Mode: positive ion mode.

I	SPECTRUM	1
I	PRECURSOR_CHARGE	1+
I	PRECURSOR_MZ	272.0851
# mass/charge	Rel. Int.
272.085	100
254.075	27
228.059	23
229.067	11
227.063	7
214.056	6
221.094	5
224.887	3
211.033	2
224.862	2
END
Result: Likely formula C14H13N3OS ([M+H]+, ion C14H14N3OS+). (p = 0.81). Eluted at 147 s.

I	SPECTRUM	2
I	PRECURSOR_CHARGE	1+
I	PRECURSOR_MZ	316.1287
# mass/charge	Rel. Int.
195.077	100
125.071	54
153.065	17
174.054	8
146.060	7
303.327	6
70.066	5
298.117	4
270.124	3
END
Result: Peaks explained: 195.077 C9H11N2O3+, 174.054 C10H8NO2+, 153.065 C7H9N2O2+, 146.060 C9H8NO+, 125.071 C6H9N2O+, 70.066 C4H8N+. Likely formula C16H17N3O4 ([M+H]+, ion C16H18N3O4+). (p = 0.99). Eluted at 147 s.
Ranked candidates for C16H17N3O4 [M+H]+: Asperochramide D, O=C1NC(CC2(O)C(=O)Nc3ccccc32)C(=O)N2CCCC12: 0.08; O=CNc1ccccc1C(=O)CC1NC(=O)C2CCCN2C1=O (in silico): 0.04; something else: 0.88

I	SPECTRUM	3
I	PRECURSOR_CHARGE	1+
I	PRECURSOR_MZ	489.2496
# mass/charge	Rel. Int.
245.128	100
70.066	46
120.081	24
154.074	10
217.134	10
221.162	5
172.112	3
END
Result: Ion formula C28H33N4O4+; adduct and structure open. Class: Carboxylic acids and derivatives. (p = 1.00). Eluted at 149 s.

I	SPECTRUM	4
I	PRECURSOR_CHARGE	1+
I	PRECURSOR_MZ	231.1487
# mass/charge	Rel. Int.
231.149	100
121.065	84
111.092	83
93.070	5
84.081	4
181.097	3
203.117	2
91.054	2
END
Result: Ion formula C14H19N2O+; adduct and structure open. (p = 0.99). Eluted at 132 s.
Ranked candidates for C14H20N2O2 [M+H-H2O]+: N-[2-(4-hydroxyphenyl)ethyl]piperidine-2-carboxamide, O=C(NCCc1ccc(O)cc1)C1CCCCN1: 0.24; O=C(NC1CCCc2occc21)C1CCCCN1: 0.07; something else: 0.69

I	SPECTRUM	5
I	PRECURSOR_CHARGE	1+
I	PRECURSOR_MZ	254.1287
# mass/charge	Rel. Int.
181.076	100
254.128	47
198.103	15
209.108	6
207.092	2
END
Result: Likely formula C15H15N3O ([M+H]+, ion C15H16N3O+). (p = 0.93). Eluted at 150 s.
Ranked candidates for C15H15N3O [M+H]+: CCC(=O)NCc1nccc2c1[nH]c1ccccc12 (in silico): 0.17; something else: 0.83

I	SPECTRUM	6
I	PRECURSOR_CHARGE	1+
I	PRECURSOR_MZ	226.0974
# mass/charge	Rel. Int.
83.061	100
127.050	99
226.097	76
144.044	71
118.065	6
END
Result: Likely formula C13H11N3O ([M+H]+, ion C13H12N3O+). Class: Indoles and derivatives. (p = 0.97). Eluted at 136 s.
Ranked candidates for C13H11N3O [M+H]+: 1H-indol-3-yl-(1-methylimidazol-2-yl)methanone, Cn1ccnc1C(=O)c1c[nH]c2ccccc12: 0.15; Cc1c[nH]c(C(=O)c2c[nH]c3ccccc23)n1 (in silico): 0.03; something else: 0.82

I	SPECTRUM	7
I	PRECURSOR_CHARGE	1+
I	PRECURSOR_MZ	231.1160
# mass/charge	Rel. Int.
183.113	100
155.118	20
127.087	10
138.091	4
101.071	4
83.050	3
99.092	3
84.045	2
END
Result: Ion formula C10H19N2O2S+; adduct and structure open. Class: Carboximidic acids and derivatives. (p = 1.00). Eluted at 139 s.

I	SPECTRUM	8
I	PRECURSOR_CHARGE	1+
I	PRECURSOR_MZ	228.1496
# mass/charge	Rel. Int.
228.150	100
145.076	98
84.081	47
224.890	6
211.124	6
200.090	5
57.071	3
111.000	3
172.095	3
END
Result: Assigned ions: 211.124 C14H15N2+, 145.076 C9H9N2+, 84.081 C5H10N+. Likely formula C14H17N3 ([M+H]+, ion C14H18N3+). (p = 0.99). Eluted at 138 s.

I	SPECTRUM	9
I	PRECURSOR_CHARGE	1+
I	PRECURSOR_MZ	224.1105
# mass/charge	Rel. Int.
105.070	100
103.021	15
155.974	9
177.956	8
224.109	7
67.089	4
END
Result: Ion formula C12H18NOS+; adduct and structure open. (p = 0.94). Eluted at 140 s.

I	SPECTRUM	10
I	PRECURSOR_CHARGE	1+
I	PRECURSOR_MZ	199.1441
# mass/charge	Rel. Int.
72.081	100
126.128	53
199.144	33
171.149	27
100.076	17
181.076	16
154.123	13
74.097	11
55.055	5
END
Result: Ion formula C10H19N2O2+; adduct and structure open. Class: Carboxylic acids and derivatives. (p = 1.00). Eluted at 134 s.

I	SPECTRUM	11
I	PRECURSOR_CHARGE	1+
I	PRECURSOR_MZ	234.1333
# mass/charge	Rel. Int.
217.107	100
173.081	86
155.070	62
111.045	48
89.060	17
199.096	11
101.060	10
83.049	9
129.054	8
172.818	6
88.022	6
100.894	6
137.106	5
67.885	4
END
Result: Fragments: 217.107 C10H17O5+, 173.081 C8H13O4+. Ion formula C10H20NO5+; adduct and structure open. (p = 1.00). Eluted at 149 s.

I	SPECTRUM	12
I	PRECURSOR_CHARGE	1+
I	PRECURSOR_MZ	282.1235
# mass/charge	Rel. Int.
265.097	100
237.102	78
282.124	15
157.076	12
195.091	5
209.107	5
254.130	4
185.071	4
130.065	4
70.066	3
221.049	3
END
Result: Peaks explained: 265.097 C16H13N2O2+, 237.102 C15H13N2O+. Ion formula C16H16N3O2+; adduct and structure open. (p = 1.00). Eluted at 130 s.

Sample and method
Organism: Bacillus subtilis
MS platform: Q Exactive HF
Preparation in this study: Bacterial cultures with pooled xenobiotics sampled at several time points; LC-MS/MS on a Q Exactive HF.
Method: Q Exactive HF
Time: time point 9
Dataset: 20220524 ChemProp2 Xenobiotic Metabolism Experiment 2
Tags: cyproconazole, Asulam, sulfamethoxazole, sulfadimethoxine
